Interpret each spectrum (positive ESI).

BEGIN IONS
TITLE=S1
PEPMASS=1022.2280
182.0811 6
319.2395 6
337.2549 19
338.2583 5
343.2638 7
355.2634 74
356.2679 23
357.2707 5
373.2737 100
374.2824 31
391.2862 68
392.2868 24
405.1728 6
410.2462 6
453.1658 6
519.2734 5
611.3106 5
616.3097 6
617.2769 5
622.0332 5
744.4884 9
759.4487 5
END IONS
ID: Unknown. It comes off at 5.1 min.

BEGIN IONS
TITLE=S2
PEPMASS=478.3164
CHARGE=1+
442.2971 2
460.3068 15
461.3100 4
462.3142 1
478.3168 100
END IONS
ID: C27H44NO6+; most likely C27H43NO6 as [M+H]+. No structure assigned. Likely class: Steroids and steroid derivatives. Confidence 0.94. It comes off at 4.6 min.
Chance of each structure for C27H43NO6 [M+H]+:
- Pingbeimine C, CC1CCC2N(C1)CC1C(C(O)CC3(O)C1CC1C3C(O)C(=O)C3CC(O)CCC31C)C2(C)O 23%
- CC1CCC2N(C1)CC1CC3CC4C(C(O)C(=O)C5CC(O)CCC54C)C3(O)C(O)C1C2(C)O 4%
- none of these 73%

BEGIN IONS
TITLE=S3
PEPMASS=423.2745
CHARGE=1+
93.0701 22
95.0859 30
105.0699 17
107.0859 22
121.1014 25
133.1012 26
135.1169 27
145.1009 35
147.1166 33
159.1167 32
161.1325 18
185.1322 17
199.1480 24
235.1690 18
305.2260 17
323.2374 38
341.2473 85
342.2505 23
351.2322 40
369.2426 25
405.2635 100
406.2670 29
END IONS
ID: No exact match. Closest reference: 12-Ketolithocholic acid, CC(CCC(=O)O)C1CCC2C3CCC4CC(O)CCC4(C)C3CC(=O)C12C ([M+H]+ 391.2843), shifted by +31.9898 (+O2). So [M+H]+ of C24H38O6. The scaffold is a hypothesis. It comes off at 5.2 min.

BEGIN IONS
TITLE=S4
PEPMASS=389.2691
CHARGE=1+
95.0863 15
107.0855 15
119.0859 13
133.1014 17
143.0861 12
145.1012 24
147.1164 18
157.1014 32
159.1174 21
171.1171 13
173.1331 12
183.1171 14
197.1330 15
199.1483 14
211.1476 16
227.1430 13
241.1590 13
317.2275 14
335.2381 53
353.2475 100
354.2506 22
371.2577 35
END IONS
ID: Level 2: 3alpha,6beta,7beta,12alpha-Tetrahydroxy-5beta-cholan-24-oic Acid | C24H40O6 | [M+H-2H2O]+ | C1CC2(C)C(CC1O)C(O)C(O)C1C2CC(O)C2(C)C(C(C)CCC(=O)O)CCC12. It comes off at 4.5 min.

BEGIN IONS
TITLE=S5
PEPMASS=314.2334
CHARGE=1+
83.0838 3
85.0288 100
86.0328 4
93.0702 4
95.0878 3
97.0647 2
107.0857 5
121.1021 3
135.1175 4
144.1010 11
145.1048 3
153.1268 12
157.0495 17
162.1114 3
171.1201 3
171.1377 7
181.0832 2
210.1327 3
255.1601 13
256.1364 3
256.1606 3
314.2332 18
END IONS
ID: acylcarnitine; CAR 10:1; C17H31NO4; [M+H]+. It comes off at 4.6 min.

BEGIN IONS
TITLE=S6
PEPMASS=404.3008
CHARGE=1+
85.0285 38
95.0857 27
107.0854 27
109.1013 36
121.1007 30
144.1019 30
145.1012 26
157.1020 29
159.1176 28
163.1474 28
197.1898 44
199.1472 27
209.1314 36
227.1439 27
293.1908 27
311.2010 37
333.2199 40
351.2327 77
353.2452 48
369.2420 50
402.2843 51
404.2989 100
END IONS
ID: Level 3: CAR 14:0;O2 | C21H41NO6 | [M+H]+. It comes off at 4.6 min.

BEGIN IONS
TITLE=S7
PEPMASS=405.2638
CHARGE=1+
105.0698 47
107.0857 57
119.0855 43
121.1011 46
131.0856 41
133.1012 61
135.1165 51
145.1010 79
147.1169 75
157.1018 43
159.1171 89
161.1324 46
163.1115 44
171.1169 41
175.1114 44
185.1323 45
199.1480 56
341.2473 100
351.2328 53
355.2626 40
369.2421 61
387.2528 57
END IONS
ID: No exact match. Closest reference: 1beta,3alpha,7alpha-Trihydroxy-5beta-cholan-24-oic Acid, CC(CCC(=O)O)C1CCC2C3C(O)CC4CC(O)CC(O)C4(C)C3CCC12C ([M+H-2H2O]+ 373.2737), shifted by +31.9898 (+O2). Ion formula C24H37O5+. The formula is firmer than the structure. May be an in-source fragment of S3. It comes off at 5.2 min.

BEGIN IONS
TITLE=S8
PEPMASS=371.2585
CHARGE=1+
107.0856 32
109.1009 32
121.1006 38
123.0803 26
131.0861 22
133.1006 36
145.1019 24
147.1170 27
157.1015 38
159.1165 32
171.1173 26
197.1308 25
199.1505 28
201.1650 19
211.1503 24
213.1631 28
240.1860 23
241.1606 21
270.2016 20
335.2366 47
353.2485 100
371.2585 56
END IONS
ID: Ion formula C24H35O3+; adduct and structure open. Likely class: Steroids and steroid derivatives. Confidence 1.00. It comes off at 4.5 min.

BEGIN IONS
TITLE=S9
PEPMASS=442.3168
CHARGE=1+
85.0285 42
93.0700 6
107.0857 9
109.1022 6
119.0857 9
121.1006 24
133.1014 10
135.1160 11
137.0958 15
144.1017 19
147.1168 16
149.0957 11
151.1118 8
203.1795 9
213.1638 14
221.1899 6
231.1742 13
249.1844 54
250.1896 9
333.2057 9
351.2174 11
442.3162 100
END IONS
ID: Fragments are those of a acylcarnitine. Mass fits CAR 17:2;O2, C24H43NO6, as [M+H]+. Only the carbons, unsaturation and extra oxygens of the chain are known. It comes off at 5.6 min.

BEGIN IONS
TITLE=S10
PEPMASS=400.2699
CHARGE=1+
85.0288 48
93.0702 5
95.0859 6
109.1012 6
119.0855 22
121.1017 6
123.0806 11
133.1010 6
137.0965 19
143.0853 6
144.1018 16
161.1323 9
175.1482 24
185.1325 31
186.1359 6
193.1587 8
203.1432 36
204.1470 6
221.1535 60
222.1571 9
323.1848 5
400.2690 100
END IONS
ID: Fragments are those of a acylcarnitine. Mass fits CAR 14:2;O2, C21H37NO6, as [M+H]+. It comes off at 4.6 min.

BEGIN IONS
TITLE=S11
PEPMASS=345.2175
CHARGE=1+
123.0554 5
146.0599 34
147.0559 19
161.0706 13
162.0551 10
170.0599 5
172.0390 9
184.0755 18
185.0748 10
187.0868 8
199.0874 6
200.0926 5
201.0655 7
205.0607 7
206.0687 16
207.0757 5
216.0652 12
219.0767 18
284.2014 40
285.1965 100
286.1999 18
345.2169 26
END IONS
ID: C20H29N2O3+; most likely C20H28N2O3 as [M+H]+. No structure assigned. Confidence 0.85. It comes off at 5.5 min.

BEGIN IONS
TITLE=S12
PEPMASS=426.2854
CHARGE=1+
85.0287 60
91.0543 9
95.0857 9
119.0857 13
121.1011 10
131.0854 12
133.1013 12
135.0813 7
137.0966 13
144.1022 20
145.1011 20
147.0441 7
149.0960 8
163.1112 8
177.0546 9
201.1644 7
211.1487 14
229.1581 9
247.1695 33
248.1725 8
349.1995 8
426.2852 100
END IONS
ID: Level 3: CAR 16:3;O2 | C23H39NO6 | [M+H]+. It comes off at 4.9 min.

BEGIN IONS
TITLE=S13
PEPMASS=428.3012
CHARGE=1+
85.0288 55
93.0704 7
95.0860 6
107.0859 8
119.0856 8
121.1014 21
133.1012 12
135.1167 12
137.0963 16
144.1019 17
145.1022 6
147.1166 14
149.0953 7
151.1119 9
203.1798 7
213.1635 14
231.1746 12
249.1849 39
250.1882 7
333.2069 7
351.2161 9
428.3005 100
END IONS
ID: [M+H]+ of CAR 16:2;O2, C23H41NO6 (rule-based lipid annotation). It comes off at 5.1 min.

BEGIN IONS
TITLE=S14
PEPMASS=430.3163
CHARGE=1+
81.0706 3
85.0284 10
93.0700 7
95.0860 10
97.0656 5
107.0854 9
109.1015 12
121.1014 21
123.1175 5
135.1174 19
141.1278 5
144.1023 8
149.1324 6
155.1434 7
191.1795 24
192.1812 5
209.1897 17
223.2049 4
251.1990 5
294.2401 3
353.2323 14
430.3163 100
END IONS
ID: [M+H]+ of CAR 16:1;O2, C23H43NO6 (rule-based lipid annotation). It comes off at 5.2 min.

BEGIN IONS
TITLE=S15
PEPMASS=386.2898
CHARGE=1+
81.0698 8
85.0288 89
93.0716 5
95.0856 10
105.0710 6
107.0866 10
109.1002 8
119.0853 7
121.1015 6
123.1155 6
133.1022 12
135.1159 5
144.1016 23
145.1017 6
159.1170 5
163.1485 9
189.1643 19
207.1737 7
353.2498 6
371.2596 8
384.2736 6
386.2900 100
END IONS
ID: Lipid: CAR 14:1;O (C21H39NO5, [M+H]+). It comes off at 4.7 min.

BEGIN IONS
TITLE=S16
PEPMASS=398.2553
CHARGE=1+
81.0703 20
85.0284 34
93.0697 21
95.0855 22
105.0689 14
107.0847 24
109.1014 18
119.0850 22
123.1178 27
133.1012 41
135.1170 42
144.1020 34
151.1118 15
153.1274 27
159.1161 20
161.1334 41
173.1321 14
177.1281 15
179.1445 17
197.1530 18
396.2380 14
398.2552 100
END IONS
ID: Fragments are those of a acylcarnitine. Mass fits CAR 14:3;O2, C21H35NO6, as [M+H]+. Only the carbons, unsaturation and extra oxygens of the chain are known. It comes off at 4.4 min.

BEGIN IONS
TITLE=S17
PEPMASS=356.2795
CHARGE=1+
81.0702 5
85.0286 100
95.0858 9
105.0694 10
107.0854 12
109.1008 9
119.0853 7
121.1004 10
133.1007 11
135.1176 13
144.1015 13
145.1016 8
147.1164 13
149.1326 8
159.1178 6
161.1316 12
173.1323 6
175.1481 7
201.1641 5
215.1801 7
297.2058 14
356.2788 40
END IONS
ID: Fragments are those of a acylcarnitine. Mass fits CAR 13:1, C20H37NO4, as [M+H]+. It comes off at 5.6 min.

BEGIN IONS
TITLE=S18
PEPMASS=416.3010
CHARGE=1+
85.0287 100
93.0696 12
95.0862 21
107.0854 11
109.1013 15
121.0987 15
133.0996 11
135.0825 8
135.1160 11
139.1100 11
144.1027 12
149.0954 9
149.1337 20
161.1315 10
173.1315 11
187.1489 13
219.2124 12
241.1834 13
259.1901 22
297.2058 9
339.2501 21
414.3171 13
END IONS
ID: Level 3: CAR 15:1;O2 | C22H41NO6 | [M+H]+. It comes off at 5.4 min.

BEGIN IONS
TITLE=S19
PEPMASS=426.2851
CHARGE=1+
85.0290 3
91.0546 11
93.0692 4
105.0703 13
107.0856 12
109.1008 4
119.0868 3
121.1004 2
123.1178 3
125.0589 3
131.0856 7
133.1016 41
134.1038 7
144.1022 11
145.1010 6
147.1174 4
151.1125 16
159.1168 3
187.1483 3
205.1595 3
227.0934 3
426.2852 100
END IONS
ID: Ion formula C23H40NO6+; adduct and structure open. Confidence 0.96. It comes off at 4.4 min.

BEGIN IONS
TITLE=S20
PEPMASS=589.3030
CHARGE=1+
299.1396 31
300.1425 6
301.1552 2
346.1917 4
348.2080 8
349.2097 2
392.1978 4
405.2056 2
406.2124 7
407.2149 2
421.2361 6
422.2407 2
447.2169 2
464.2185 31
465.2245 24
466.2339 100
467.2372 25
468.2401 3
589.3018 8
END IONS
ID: C33H41N4O6+; most likely C33H40N4O6 as [M+H]+. No structure assigned. Likely class: Tetrapyrroles and derivatives. Confidence 0.99. It comes off at 4.8 min.
Chance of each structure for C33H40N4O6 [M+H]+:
- CC=C1C(=CC2=NC(=Cc3[nH]c(CC4NC(=O)C(CC)=C4C)c(C)c3CCC(=O)O)C(CCC(=O)O)=C2C)NC(=O)C1C (in silico) 12%
- none of these 88%

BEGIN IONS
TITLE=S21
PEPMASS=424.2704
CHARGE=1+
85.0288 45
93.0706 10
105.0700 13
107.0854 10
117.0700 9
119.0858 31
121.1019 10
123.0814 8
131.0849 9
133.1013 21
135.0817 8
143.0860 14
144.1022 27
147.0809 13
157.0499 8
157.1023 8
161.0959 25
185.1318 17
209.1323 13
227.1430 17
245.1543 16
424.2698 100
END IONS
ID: Lipid: CAR 16:4;O2 (C23H37NO6, [M+H]+). It comes off at 4.7 min.

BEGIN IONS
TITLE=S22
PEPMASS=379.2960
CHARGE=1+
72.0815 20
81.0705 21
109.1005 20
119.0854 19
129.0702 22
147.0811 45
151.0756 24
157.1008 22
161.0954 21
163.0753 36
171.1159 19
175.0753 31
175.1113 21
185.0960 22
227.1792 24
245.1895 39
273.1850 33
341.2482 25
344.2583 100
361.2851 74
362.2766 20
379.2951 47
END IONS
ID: C22H39N2O3+; most likely C22H38N2O3 as [M+H]+. No structure assigned. Confidence 0.87. It comes off at 5.0 min.

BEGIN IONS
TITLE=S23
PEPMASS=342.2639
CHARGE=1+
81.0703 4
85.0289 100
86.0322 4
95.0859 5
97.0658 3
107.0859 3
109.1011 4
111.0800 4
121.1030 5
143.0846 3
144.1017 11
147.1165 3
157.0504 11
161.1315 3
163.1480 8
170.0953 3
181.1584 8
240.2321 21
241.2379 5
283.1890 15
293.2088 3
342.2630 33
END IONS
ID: Level 3: CAR 12:1 | C19H35NO4 | [M+H]+. It comes off at 5.3 min.

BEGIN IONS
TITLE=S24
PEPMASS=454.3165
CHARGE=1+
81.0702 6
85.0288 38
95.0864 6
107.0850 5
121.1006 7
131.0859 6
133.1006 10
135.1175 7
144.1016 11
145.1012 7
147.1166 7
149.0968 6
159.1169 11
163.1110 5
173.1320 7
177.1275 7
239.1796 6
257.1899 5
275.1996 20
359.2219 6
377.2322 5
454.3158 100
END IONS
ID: acylcarnitine; CAR 18:3;O2; C25H43NO6; [M+H]+. It comes off at 5.3 min.

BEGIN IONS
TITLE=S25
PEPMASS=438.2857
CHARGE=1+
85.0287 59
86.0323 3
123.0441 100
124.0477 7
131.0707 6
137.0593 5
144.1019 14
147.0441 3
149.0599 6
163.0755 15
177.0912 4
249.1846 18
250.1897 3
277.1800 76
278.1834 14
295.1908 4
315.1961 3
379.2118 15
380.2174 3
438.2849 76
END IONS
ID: [M+H]+ of CAR 17:4;O2, C24H39NO6 (rule-based lipid annotation). It comes off at 4.7 min.

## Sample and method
Species: Mus musculus
Acquired on: maXis
Preparation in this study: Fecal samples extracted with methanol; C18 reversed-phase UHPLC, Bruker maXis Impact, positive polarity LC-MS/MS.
Run details: extract: methanol; method: C18 RP-UHPLC, positive mode, maXis Impact; material: feces
Dataset: SEED Mouse Fecal
MassIVE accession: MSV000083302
